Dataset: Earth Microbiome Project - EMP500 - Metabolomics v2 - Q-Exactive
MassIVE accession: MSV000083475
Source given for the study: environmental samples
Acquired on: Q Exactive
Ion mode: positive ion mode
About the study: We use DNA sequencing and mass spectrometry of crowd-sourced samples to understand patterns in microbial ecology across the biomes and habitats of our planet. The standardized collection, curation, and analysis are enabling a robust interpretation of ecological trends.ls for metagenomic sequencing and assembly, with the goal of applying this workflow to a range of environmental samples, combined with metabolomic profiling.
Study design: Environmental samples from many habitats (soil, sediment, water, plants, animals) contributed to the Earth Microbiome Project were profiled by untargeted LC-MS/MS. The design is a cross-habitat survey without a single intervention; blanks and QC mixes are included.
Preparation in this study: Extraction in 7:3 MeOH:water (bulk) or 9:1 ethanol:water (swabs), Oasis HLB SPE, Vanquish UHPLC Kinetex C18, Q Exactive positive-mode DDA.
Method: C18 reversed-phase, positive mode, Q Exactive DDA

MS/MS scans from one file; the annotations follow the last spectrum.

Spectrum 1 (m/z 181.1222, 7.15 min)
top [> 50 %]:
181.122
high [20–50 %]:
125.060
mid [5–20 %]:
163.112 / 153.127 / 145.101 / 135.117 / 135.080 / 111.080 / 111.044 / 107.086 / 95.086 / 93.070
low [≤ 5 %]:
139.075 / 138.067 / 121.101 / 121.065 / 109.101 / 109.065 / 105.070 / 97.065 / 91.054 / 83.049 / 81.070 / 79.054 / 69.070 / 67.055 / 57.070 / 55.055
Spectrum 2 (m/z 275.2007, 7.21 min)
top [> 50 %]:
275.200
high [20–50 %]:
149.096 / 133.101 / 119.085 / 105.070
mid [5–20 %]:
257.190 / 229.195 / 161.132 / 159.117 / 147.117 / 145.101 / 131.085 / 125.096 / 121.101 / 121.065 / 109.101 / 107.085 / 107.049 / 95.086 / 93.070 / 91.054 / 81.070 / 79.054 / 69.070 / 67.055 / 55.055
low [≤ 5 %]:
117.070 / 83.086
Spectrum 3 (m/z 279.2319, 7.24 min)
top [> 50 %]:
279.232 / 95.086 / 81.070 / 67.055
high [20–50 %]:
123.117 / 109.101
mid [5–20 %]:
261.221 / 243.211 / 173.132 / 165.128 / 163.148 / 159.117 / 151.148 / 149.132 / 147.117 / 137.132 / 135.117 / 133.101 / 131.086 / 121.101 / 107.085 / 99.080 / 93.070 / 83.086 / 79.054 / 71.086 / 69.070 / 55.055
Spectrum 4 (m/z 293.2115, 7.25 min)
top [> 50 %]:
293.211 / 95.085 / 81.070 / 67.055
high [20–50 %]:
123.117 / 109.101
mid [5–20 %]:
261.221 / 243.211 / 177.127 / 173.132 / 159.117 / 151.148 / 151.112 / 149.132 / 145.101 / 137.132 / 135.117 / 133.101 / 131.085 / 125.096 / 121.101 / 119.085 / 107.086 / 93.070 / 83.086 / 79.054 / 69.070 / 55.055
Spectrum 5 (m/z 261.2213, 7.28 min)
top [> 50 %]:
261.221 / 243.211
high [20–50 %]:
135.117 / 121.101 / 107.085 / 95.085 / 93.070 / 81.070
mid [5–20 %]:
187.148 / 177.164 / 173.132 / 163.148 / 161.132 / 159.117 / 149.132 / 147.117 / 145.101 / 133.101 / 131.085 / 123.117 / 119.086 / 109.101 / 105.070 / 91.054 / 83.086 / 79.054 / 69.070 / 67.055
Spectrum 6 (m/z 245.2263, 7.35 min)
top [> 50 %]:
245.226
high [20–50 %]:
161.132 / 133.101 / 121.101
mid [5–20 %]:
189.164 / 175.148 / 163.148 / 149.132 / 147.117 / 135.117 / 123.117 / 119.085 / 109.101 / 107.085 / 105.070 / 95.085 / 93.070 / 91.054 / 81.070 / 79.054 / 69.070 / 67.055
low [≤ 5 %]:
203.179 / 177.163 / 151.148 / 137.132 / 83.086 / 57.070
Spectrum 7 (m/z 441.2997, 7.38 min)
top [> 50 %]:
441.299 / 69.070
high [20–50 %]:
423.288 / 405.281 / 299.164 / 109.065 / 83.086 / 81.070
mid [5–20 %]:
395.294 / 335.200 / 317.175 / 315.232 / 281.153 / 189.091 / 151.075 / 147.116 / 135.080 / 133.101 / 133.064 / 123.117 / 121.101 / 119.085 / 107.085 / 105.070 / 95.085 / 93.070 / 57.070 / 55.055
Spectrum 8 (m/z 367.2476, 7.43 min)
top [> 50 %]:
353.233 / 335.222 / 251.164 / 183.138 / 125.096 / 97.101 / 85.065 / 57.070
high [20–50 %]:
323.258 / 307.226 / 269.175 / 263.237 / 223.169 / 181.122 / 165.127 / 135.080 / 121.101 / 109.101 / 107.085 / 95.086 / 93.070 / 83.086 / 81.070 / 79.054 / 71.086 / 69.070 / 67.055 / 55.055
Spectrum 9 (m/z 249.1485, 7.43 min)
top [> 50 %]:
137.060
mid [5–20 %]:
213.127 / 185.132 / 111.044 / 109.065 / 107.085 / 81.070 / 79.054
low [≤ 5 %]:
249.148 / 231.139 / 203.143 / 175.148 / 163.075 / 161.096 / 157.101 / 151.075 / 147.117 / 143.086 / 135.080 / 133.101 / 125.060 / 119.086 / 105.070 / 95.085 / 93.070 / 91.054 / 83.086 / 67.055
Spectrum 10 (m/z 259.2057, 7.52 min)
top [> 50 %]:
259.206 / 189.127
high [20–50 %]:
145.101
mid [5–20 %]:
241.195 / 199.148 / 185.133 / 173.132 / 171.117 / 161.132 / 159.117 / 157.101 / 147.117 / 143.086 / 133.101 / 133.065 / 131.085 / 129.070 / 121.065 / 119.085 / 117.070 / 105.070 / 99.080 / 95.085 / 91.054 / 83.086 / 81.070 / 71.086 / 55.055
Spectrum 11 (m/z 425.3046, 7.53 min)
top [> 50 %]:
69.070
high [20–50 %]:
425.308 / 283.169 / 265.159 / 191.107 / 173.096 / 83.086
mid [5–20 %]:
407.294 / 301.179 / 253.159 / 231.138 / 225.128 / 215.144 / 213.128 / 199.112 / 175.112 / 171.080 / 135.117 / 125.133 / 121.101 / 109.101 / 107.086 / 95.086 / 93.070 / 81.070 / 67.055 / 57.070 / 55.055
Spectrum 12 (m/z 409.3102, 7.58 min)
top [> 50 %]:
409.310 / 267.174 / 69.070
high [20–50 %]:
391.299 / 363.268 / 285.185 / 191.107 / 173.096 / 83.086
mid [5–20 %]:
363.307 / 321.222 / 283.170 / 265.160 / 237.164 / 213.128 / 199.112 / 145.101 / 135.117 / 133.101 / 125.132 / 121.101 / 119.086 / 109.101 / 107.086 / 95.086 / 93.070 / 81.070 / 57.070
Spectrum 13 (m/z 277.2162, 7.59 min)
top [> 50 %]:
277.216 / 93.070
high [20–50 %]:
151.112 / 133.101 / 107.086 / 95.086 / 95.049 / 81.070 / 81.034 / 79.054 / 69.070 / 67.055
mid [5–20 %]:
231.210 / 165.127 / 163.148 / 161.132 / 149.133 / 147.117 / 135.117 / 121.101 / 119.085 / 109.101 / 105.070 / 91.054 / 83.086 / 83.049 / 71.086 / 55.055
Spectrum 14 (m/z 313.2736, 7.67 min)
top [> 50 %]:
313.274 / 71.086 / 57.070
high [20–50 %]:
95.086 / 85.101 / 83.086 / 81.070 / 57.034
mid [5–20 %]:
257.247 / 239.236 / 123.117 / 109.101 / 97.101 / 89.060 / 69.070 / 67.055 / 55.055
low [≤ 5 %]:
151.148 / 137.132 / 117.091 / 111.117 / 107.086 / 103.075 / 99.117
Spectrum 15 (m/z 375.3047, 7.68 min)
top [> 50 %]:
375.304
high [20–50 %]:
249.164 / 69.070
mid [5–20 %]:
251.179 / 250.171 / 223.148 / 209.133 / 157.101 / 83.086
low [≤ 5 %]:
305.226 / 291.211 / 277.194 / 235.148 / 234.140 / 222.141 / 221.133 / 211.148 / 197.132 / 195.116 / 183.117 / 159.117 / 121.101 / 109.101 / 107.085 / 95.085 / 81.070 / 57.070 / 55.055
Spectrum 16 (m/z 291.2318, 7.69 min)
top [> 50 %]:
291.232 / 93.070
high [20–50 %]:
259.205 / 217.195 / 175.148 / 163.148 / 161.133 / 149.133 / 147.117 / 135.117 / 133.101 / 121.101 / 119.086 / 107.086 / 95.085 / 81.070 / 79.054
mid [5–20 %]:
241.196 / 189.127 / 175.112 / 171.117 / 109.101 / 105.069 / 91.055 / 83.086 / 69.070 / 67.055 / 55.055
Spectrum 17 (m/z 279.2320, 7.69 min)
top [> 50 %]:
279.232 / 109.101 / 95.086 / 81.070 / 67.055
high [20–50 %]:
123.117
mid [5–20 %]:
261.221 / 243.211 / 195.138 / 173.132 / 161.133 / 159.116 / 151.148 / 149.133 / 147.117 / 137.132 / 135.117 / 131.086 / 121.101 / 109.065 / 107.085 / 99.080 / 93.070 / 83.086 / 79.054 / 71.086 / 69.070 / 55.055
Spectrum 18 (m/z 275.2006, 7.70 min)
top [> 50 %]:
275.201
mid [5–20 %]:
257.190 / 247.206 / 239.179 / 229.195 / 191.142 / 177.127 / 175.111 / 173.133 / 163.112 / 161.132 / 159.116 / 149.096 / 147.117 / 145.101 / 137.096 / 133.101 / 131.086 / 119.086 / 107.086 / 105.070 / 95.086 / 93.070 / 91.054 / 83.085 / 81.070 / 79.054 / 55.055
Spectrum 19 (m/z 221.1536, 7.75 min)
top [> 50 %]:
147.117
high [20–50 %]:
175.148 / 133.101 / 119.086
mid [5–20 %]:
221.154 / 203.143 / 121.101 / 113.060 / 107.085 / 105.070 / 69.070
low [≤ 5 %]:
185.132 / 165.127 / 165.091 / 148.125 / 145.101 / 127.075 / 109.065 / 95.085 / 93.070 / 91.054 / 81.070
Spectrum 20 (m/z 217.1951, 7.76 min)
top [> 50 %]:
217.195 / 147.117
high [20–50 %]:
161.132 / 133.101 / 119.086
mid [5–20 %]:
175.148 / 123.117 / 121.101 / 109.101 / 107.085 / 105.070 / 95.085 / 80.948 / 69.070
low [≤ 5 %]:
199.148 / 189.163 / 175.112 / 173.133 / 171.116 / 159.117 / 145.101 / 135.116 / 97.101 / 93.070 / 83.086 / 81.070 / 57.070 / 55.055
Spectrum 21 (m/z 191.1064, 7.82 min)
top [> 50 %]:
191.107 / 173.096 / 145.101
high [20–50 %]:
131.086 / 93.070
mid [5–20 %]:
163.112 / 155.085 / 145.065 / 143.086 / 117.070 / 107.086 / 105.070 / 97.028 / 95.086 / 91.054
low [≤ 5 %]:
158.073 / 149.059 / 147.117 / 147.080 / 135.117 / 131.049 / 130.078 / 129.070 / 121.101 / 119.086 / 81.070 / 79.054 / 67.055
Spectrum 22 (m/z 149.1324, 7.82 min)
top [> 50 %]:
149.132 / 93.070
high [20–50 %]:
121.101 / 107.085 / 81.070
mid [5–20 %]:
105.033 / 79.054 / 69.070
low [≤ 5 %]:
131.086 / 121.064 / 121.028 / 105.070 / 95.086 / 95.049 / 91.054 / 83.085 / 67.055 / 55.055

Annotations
1 (181.1222): C11H17O2+; most likely C11H16O2 as [M+H]+. No structure assigned.
Fragment ions: 55.055 = C4H7+ loss of C7H10O2; 57.070 = C4H9+ loss of C7H8O2; 67.055 = C5H7+ loss of C6H10O2; 69.070 = C5H9+ loss of C6H8O2; 79.054 = C6H7+ loss of C5H10O2; 81.070 = C6H9+ loss of C5H8O2; 83.049 = C5H7O+ loss of C6H10O; 91.054 = C7H7+ loss of C4H10O2; 93.070 = C7H9+ loss of C4H8O2; 95.086 = C7H11+ loss of C4H6O2; 97.065 = C6H9O+ loss of C5H8O; 105.070 = C8H9+ loss of C3H8O2; 107.086 = C8H11+ loss of C3H6O2; 109.065 = C7H9O+ loss of C4H8O; 109.101 = C8H13+ loss of C3H4O2; 111.044 = C6H7O2+ loss of C5H10; 111.080 = C7H11O+ loss of C4H6O; 121.065 = C8H9O+ loss of C3H8O; 125.060 = C7H9O2+ loss of C4H8; 135.080 = C9H11O+ loss of C2H6O; 139.075 = C8H11O2+ loss of C3H6; 145.101 = C11H13+ loss of 2 H2O; 153.127 = C10H17O+ loss of CO; 163.112 = C11H15O+ loss of H2O; 181.122 = C11H17O2+ (precursor)
2 (275.2007): Ion formula C18H27O2+; adduct and structure open. Confidence 1.00.
Fragment ions: 55.055 = C4H7+; 67.055 = C5H7+; 69.070 = C5H9+; 79.054 = C6H7+ loss of C12H20O2; 81.070 = C6H9+ loss of C12H18O2; 83.086 = C6H11+ loss of C12H16O2; 91.054 = C7H7+ loss of C11H20O2; 93.070 = C7H9+ loss of C11H18O2; 95.086 = C7H11+ loss of C11H16O2; 105.070 = C8H9+ loss of C10H18O2; 107.049 = C7H7O+ loss of C11H20O; 107.085 = C8H11+ loss of C10H16O2; 109.101 = C8H13+ loss of C10H14O2; 117.070 = C9H9+ loss of C9H18O2; 119.085 = C9H11+ loss of C9H16O2; 121.065 = C8H9O+ loss of C10H18O; 125.096 = C8H13O+ loss of C10H14O; 131.085 = C10H11+ loss of C8H16O2; 145.101 = C11H13+ loss of C7H14O2; 149.096 = C10H13O+ loss of C8H14O; 159.117 = C12H15+ loss of C6H12O2; 161.132 = C12H17+ loss of C6H10O2; 229.195 = C17H25+ loss of CH2O2; 257.190 = C18H25O+ loss of H2O; 275.200 = C18H27O2+ (precursor)
3 (279.2319): Ion formula C18H31O2+; adduct and structure open.
Fragment ions: 55.055 = C4H7+; 67.055 = C5H7+; 69.070 = C5H9+; 71.086 = C5H11+; 79.054 = C6H7+; 81.070 = C6H9+ loss of C12H22O2; 83.086 = C6H11+ loss of C12H20O2; 93.070 = C7H9+ loss of C11H22O2; 95.086 = C7H11+ loss of C11H20O2; 99.080 = C6H11O+ loss of C12H20O; 107.085 = C8H11+ loss of C10H20O2; 109.101 = C8H13+ loss of C10H18O2; 123.117 = C9H15+ loss of C9H16O2; 131.086 = C10H11+ loss of C8H20O2; 137.132 = C10H17+ loss of C8H14O2; 149.132 = C11H17+ loss of C7H14O2; 151.148 = C11H19+ loss of C7H12O2; 163.148 = C12H19+ loss of C6H12O2; 165.128 = C11H17O+ loss of C7H14O; 243.211 = C18H27+ loss of 2 H2O; 261.221 = C18H29O+ loss of H2O; 279.232 = C18H31O2+ (precursor)
4 (293.2115): Ion formula C18H29O3+; adduct and structure open.
Fragment ions: 55.055 = C4H7+; 67.055 = C5H7+; 69.070 = C5H9+; 79.054 = C6H7+; 81.070 = C6H9+; 83.086 = C6H11+; 93.070 = C7H9+; 95.085 = C7H11+ loss of C11H18O3; 107.086 = C8H11+ loss of C10H18O3; 109.101 = C8H13+ loss of C10H16O3; 119.085 = C9H11+ loss of C9H18O3; 123.117 = C9H15+ loss of C9H14O3; 125.096 = C8H13O+ loss of C10H16O2; 131.085 = C10H11+ loss of C8H18O3; 137.132 = C10H17+ loss of C8H12O3; 145.101 = C11H13+ loss of C7H16O3; 149.132 = C11H17+ loss of C7H12O3; 151.112 = C10H15O+ loss of C8H14O2; 151.148 = C11H19+ loss of C7H10O3; 159.117 = C12H15+ loss of C6H14O3; 173.132 = C13H17+ loss of C5H12O3; 177.127 = C12H17O+ loss of C6H12O2; 293.211 = C18H29O3+ (precursor)
5 (261.2213): Ion formula C18H29O+; adduct and structure open.
Fragment ions: 67.055 = C5H7+ loss of C13H22O; 69.070 = C5H9+ loss of C13H20O; 79.054 = C6H7+ loss of C12H22O; 81.070 = C6H9+ loss of C12H20O; 83.086 = C6H11+ loss of C12H18O; 91.054 = C7H7+ loss of C11H22O; 93.070 = C7H9+ loss of C11H20O; 95.085 = C7H11+ loss of C11H18O; 105.070 = C8H9+ loss of C10H20O; 107.085 = C8H11+ loss of C10H18O; 109.101 = C8H13+ loss of C10H16O; 119.086 = C9H11+ loss of C9H18O; 123.117 = C9H15+ loss of C9H14O; 131.085 = C10H11+ loss of C8H18O; 145.101 = C11H13+ loss of C7H16O; 149.132 = C11H17+ loss of C7H12O; 159.117 = C12H15+ loss of C6H14O; 161.132 = C12H17+ loss of C6H12O; 163.148 = C12H19+ loss of C6H10O; 173.132 = C13H17+ loss of C5H12O; 177.164 = C13H21+ loss of C5H8O; 187.148 = C14H19+ loss of C4H10O; 243.211 = C18H27+ loss of H2O; 261.221 = C18H29O+ (precursor)
6 (245.2263): Ion formula C18H29+; adduct and structure open. Confidence 1.00.
Fragment ions: 57.070 = C4H9+ loss of C14H20; 67.055 = C5H7+ loss of C13H22; 69.070 = C5H9+ loss of C13H20; 79.054 = C6H7+ loss of C12H22; 81.070 = C6H9+ loss of C12H20; 83.086 = C6H11+ loss of C12H18; 91.054 = C7H7+ loss of C11H22; 93.070 = C7H9+ loss of C11H20; 95.085 = C7H11+ loss of C11H18; 105.070 = C8H9+ loss of C10H20; 107.085 = C8H11+ loss of C10H18; 109.101 = C8H13+ loss of C10H16; 119.085 = C9H11+ loss of C9H18; 123.117 = C9H15+ loss of C9H14; 137.132 = C10H17+ loss of C8H12; 149.132 = C11H17+ loss of C7H12; 151.148 = C11H19+ loss of C7H10; 161.132 = C12H17+ loss of C6H12; 163.148 = C12H19+ loss of C6H10; 175.148 = C13H19+ loss of C5H10; 177.163 = C13H21+ loss of C5H8; 189.164 = C14H21+ loss of C4H8; 203.179 = C15H23+ loss of C3H6; 245.226 = C18H29+ (precursor)
7 (441.2997): Ion formula C28H41O4+; adduct and structure open. Confidence 0.99.
Fragment ions: 55.055 = C4H7+; 57.070 = C4H9+; 69.070 = C5H9+; 81.070 = C6H9+; 83.086 = C6H11+; 93.070 = C7H9+; 95.085 = C7H11+; 105.070 = C8H9+; 107.085 = C8H11+; 109.065 = C7H9O+; 119.085 = C9H11+; 123.117 = C9H15+; 133.064 = C9H9O+; 135.080 = C9H11O+; 151.075 = C9H11O2+; 189.091 = C12H13O2+; 281.153 = C19H21O2+ loss of C9H20O2; 299.164 = C19H23O3+ loss of C9H18O; 315.232 = C21H31O2+ loss of C7H10O2; 317.175 = C19H25O4+ loss of C9H16; 395.294 = C27H39O2+ loss of CH2O2; 423.288 = C28H39O3+ loss of H2O; 441.299 = C28H41O4+ (precursor)
8 (367.2476): Ion formula C21H35O5+; adduct and structure open.
Fragment ions: 55.055 = C4H7+; 57.070 = C4H9+; 67.055 = C5H7+; 69.070 = C5H9+; 71.086 = C5H11+; 79.054 = C6H7+; 81.070 = C6H9+; 83.086 = C6H11+; 85.065 = C5H9O+; 93.070 = C7H9+; 95.086 = C7H11+; 97.101 = C7H13+; 107.085 = C8H11+; 109.101 = C8H13+; 125.096 = C8H13O+; 135.080 = C9H11O+; 165.127 = C11H17O+; 181.122 = C11H17O2+ loss of C10H18O3; 183.138 = C11H19O2+ loss of C10H16O3; 223.169 = C14H23O2+ loss of C7H12O3; 251.164 = C15H23O3+ loss of C6H12O2; 263.237 = C18H31O+ loss of C3H4O4; 269.175 = C15H25O4+ loss of C6H10O; 307.226 = C19H31O3+ loss of C2H4O2; 323.258 = C20H35O3+ loss of CO2; 335.222 = C20H31O4+ loss of CH4O; 353.233 = C20H33O5+ loss of CH2
9 (249.1485): C15H21O3+; most likely C15H20O3 as [M+H]+. No structure assigned. Confidence 0.79.
Fragment ions: 79.054 = C6H7+ loss of C9H14O3; 81.070 = C6H9+ loss of C9H12O3; 95.085 = C7H11+ loss of C8H10O3; 107.085 = C8H11+ loss of C7H10O3; 109.065 = C7H9O+ loss of C8H12O2; 111.044 = C6H7O2+ loss of C9H14O; 135.080 = C9H11O+ loss of C6H10O2; 137.060 = C8H9O2+ loss of C7H12O; 151.075 = C9H11O2+ loss of C6H10O; 185.132 = C14H17+ loss of CH2O2 + H2O; 203.143 = C14H19O+ loss of CH2O2; 213.127 = C15H17O+ loss of 2 H2O; 249.148 = C15H21O3+ (precursor)
10 (259.2057): Ion formula C18H27O+; adduct and structure open.
Fragment ions: 55.055 = C4H7+; 71.086 = C5H11+ loss of C13H16O; 81.070 = C6H9+ loss of C12H18O; 83.086 = C6H11+ loss of C12H16O; 91.054 = C7H7+ loss of C11H20O; 95.085 = C7H11+ loss of C11H16O; 99.080 = C6H11O+ loss of C12H16; 105.070 = C8H9+ loss of C10H18O; 117.070 = C9H9+ loss of C9H18O; 119.085 = C9H11+ loss of C9H16O; 121.065 = C8H9O+ loss of C10H18; 129.070 = C10H9+ loss of C8H18O; 131.085 = C10H11+ loss of C8H16O; 133.065 = C9H9O+ loss of C9H18; 143.086 = C11H11+ loss of C7H16O; 145.101 = C11H13+ loss of C7H14O; 157.101 = C12H13+ loss of C6H14O; 159.117 = C12H15+ loss of C6H12O; 161.132 = C12H17+ loss of C6H10O; 171.117 = C13H15+ loss of C5H12O; 173.132 = C13H17+ loss of C5H10O; 185.133 = C14H17+ loss of C4H10O; 189.127 = C13H17O+ loss of C5H10; 199.148 = C15H19+ loss of C3H8O; 241.195 = C18H25+ loss of H2O; 259.206 = C18H27O+ (precursor)
11 (425.3046): Ion formula C28H41O3+; adduct and structure open. Confidence 1.00.
Fragment ions: 55.055 = C4H7+; 57.070 = C4H9+; 67.055 = C5H7+; 69.070 = C5H9+; 81.070 = C6H9+; 83.086 = C6H11+; 93.070 = C7H9+; 95.086 = C7H11+; 107.086 = C8H11+; 109.101 = C8H13+; 125.133 = C9H17+; 171.080 = C12H11O+; 173.096 = C12H13O+; 175.112 = C12H15O+; 191.107 = C12H15O2+; 199.112 = C14H15O+; 213.128 = C15H17O+; 215.144 = C15H19O+; 225.128 = C16H17O+; 231.138 = C15H19O2+ loss of C13H22O; 253.159 = C18H21O+ loss of C10H20O2; 265.159 = C19H21O+ loss of C9H20O2; 283.169 = C19H23O2+ loss of C9H18O; 301.179 = C19H25O3+ loss of C9H16; 407.294 = C28H39O2+ loss of H2O; 425.308 = C28H41O3+ (precursor)
12 (409.3102): Tentative composition C28H41O2+.
Fragment ions: 57.070 = C4H9+; 69.070 = C5H9+; 81.070 = C6H9+; 83.086 = C6H11+; 93.070 = C7H9+; 95.086 = C7H11+; 107.086 = C8H11+; 109.101 = C8H13+; 119.086 = C9H11+; 125.132 = C9H17+; 145.101 = C11H13+; 173.096 = C12H13O+; 191.107 = C12H15O2+; 199.112 = C14H15O+; 213.128 = C15H17O+ loss of C13H24O; 237.164 = C18H21+ loss of C10H20O2; 265.160 = C19H21O+ loss of C9H20O; 267.174 = C19H23O+ loss of C9H18O; 285.185 = C19H25O2+ loss of C9H16; 321.222 = C23H29O+ loss of C5H12O; 363.268 = C26H35O+ loss of C2H6O; 391.299 = C28H39O+ loss of H2O; 409.310 = C28H41O2+ (precursor)
13 (277.2162): Ion formula C18H29O2+; adduct and structure open. Confidence 1.00.
Fragment ions: 55.055 = C4H7+; 67.055 = C5H7+; 69.070 = C5H9+; 71.086 = C5H11+; 79.054 = C6H7+ loss of C12H22O2; 81.034 = C5H5O+ loss of C13H24O; 81.070 = C6H9+ loss of C12H20O2; 83.049 = C5H7O+ loss of C13H22O; 83.086 = C6H11+ loss of C12H18O2; 91.054 = C7H7+ loss of C11H22O2; 93.070 = C7H9+ loss of C11H20O2; 95.049 = C6H7O+ loss of C12H22O; 95.086 = C7H11+ loss of C11H18O2; 105.070 = C8H9+ loss of C10H20O2; 107.086 = C8H11+ loss of C10H18O2; 109.101 = C8H13+ loss of C10H16O2; 119.085 = C9H11+ loss of C9H18O2; 149.133 = C11H17+ loss of C7H12O2; 151.112 = C10H15O+ loss of C8H14O; 161.132 = C12H17+ loss of C6H12O2; 163.148 = C12H19+ loss of C6H10O2; 165.127 = C11H17O+ loss of C7H12O; 231.210 = C17H27+ loss of CH2O2; 277.216 = C18H29O2+ (precursor)
14 (313.2736): [M+H-H2O]+ of MG 16:0, C19H38O4. Confidence 0.92.
Fragment ions: 55.055 = C4H7+; 57.034 = C3H5O+; 57.070 = C4H9+; 67.055 = C5H7+; 69.070 = C5H9+; 71.086 = C5H11+; 81.070 = C6H9+; 83.086 = C6H11+; 85.101 = C6H13+; 95.086 = C7H11+; 97.101 = C7H13+; 103.075 = C5H11O2+; 109.101 = C8H13+; 123.117 = C9H15+ loss of C10H22O3; 137.132 = C10H17+ loss of C9H20O3; 239.236 = C16H31O+ loss of C3H6O2; 257.247 = C16H33O2+ loss of C3H4O; 313.274 = C19H37O3+ (precursor)
15 (375.3047): Ion formula C28H39+; adduct and structure open. Confidence 1.00.
Fragment ions: 55.055 = C4H7+; 57.070 = C4H9+; 69.070 = C5H9+; 81.070 = C6H9+; 83.086 = C6H11+; 95.085 = C7H11+; 107.085 = C8H11+; 109.101 = C8H13+; 157.101 = C12H13+; 159.117 = C12H15+; 183.117 = C14H15+ loss of C14H24; 195.116 = C15H15+ loss of C13H24; 197.132 = C15H17+ loss of C13H22; 209.133 = C16H17+ loss of C12H22; 211.148 = C16H19+ loss of C12H20; 221.133 = C17H17+ loss of C11H22; 223.148 = C17H19+ loss of C11H20; 234.140 = C18H18+•; 235.148 = C18H19+ loss of C10H20; 249.164 = C19H21+ loss of C9H18; 250.171 = C19H22+•; 251.179 = C19H23+ loss of C9H16; 277.194 = C21H25+ loss of C7H14; 291.211 = C22H27+ loss of C6H12; 305.226 = C23H29+ loss of C5H10; 375.304 = C28H39+ (precursor)
16 (291.2318): Ion formula C19H31O2+; adduct and structure open. Confidence 1.00.
Fragment ions: 55.055 = C4H7+; 67.055 = C5H7+; 69.070 = C5H9+; 79.054 = C6H7+; 81.070 = C6H9+; 83.086 = C6H11+; 91.055 = C7H7+; 93.070 = C7H9+ loss of C12H22O2; 95.085 = C7H11+ loss of C12H20O2; 105.069 = C8H9+ loss of C11H22O2; 107.086 = C8H11+ loss of C11H20O2; 109.101 = C8H13+ loss of C11H18O2; 119.086 = C9H11+ loss of C10H20O2; 149.133 = C11H17+ loss of C8H14O2; 161.133 = C12H17+ loss of C7H14O2; 163.148 = C12H19+ loss of C7H12O2; 175.112 = C12H15O+ loss of C7H16O; 175.148 = C13H19+ loss of C6H12O2; 189.127 = C13H17O+ loss of C6H14O; 217.195 = C16H25+ loss of C3H6O2; 241.196 = C18H25+ loss of CH6O2; 259.205 = C18H27O+ loss of CH4O; 291.232 = C19H31O2+ (precursor)
17 (279.2320): Ion formula C18H31O2+; adduct and structure open. Likely class: Fatty Acyls.
Fragment ions: 55.055 = C4H7+; 67.055 = C5H7+; 69.070 = C5H9+; 71.086 = C5H11+; 79.054 = C6H7+; 81.070 = C6H9+ loss of C12H22O2; 83.086 = C6H11+ loss of C12H20O2; 93.070 = C7H9+ loss of C11H22O2; 95.086 = C7H11+ loss of C11H20O2; 99.080 = C6H11O+ loss of C12H20O; 107.085 = C8H11+ loss of C10H20O2; 109.065 = C7H9O+ loss of C11H22O; 109.101 = C8H13+ loss of C10H18O2; 123.117 = C9H15+ loss of C9H16O2; 131.086 = C10H11+ loss of C8H20O2; 137.132 = C10H17+ loss of C8H14O2; 149.133 = C11H17+ loss of C7H14O2; 151.148 = C11H19+ loss of C7H12O2; 161.133 = C12H17+ loss of C6H14O2; 195.138 = C12H19O2+ loss of C6H12; 243.211 = C18H27+ loss of 2 H2O; 261.221 = C18H29O+ loss of H2O; 279.232 = C18H31O2+ (precursor)
18 (275.2006): Ion formula C18H27O2+; adduct and structure open.
Fragment ions: 55.055 = C4H7+; 79.054 = C6H7+ loss of C12H20O2; 81.070 = C6H9+ loss of C12H18O2; 83.085 = C6H11+ loss of C12H16O2; 91.054 = C7H7+ loss of C11H20O2; 93.070 = C7H9+ loss of C11H18O2; 95.086 = C7H11+ loss of C11H16O2; 105.070 = C8H9+ loss of C10H18O2; 107.086 = C8H11+ loss of C10H16O2; 119.086 = C9H11+ loss of C9H16O2; 131.086 = C10H11+ loss of C8H16O2; 137.096 = C9H13O+ loss of C9H14O; 145.101 = C11H13+ loss of C7H14O2; 149.096 = C10H13O+ loss of C8H14O; 159.116 = C12H15+ loss of C6H12O2; 161.132 = C12H17+ loss of C6H10O2; 163.112 = C11H15O+ loss of C7H12O; 173.133 = C13H17+ loss of C5H10O2; 175.111 = C12H15O+ loss of C6H12O; 177.127 = C12H17O+ loss of C6H10O; 191.142 = C13H19O+ loss of C5H8O; 229.195 = C17H25+ loss of CH2O2; 239.179 = C18H23+ loss of 2 H2O; 247.206 = C17H27O+ loss of CO; 257.190 = C18H25O+ loss of H2O; 275.201 = C18H27O2+ (precursor)
19 (221.1536): Ion formula C14H21O2+; adduct and structure open. Confidence 1.00.
Fragment ions: 69.070 = C5H9+ loss of C9H12O2; 93.070 = C7H9+ loss of C7H12O2; 95.085 = C7H11+ loss of C7H10O2; 105.070 = C8H9+ loss of C6H12O2; 107.085 = C8H11+ loss of C6H10O2; 109.065 = C7H9O+ loss of C7H12O; 113.060 = C6H9O2+ loss of C8H12; 119.086 = C9H11+ loss of C5H10O2; 175.148 = C13H19+ loss of CH2O2; 203.143 = C14H19O+ loss of H2O; 221.154 = C14H21O2+ (precursor)
20 (217.1951): Ion formula C16H25+; adduct and structure open.
Fragment ions: 55.055 = C4H7+ loss of C12H18; 57.070 = C4H9+ loss of C12H16; 69.070 = C5H9+ loss of C11H16; 81.070 = C6H9+ loss of C10H16; 83.086 = C6H11+ loss of C10H14; 93.070 = C7H9+ loss of C9H16; 95.085 = C7H11+ loss of C9H14; 97.101 = C7H13+ loss of C9H12; 105.070 = C8H9+ loss of C8H16; 107.085 = C8H11+ loss of C8H14; 109.101 = C8H13+ loss of C8H12; 119.086 = C9H11+ loss of C7H14; 123.117 = C9H15+ loss of C7H10; 145.101 = C11H13+ loss of C5H12; 159.117 = C12H15+ loss of C4H10; 161.132 = C12H17+ loss of C4H8; 173.133 = C13H17+ loss of C3H8; 175.148 = C13H19+ loss of C3H6; 189.163 = C14H21+ loss of C2H4; 217.195 = C16H25+ (precursor)
21 (191.1064): Ion formula C12H15O2+; adduct and structure open.
Fragment ions: 91.054 = C7H7+ loss of C5H8O2; 93.070 = C7H9+ loss of C5H6O2; 95.086 = C7H11+ loss of C5H4O2; 97.028 = C5H5O2+ loss of C7H10; 105.070 = C8H9+ loss of C4H6O2; 107.086 = C8H11+ loss of C4H4O2; 117.070 = C9H9+ loss of C3H6O2; 131.049 = C9H7O+ loss of C3H8O; 131.086 = C10H11+ loss of C2H4O2; 143.086 = C11H11+ loss of CH4O2; 145.065 = C10H9O+ loss of C2H6O; 145.101 = C11H13+ loss of CH2O2; 149.059 = C9H9O2+ loss of C3H6; 155.085 = C12H11+ loss of 2 H2O; 163.112 = C11H15O+ loss of CO; 173.096 = C12H13O+ loss of H2O; 191.107 = C12H15O2+ (precursor)
22 (149.1324): Ion formula C11H17+; adduct and structure open.
Fragment ions: 55.055 = C4H7+ loss of C7H10; 67.055 = C5H7+ loss of C6H10; 69.070 = C5H9+ loss of C6H8; 79.054 = C6H7+ loss of C5H10; 81.070 = C6H9+ loss of C5H8; 91.054 = C7H7+ loss of C4H10; 93.070 = C7H9+ loss of C4H8; 95.086 = C7H11+ loss of C4H6; 105.070 = C8H9+ loss of C3H8; 107.085 = C8H11+ loss of C3H6; 149.132 = C11H17+ (precursor)
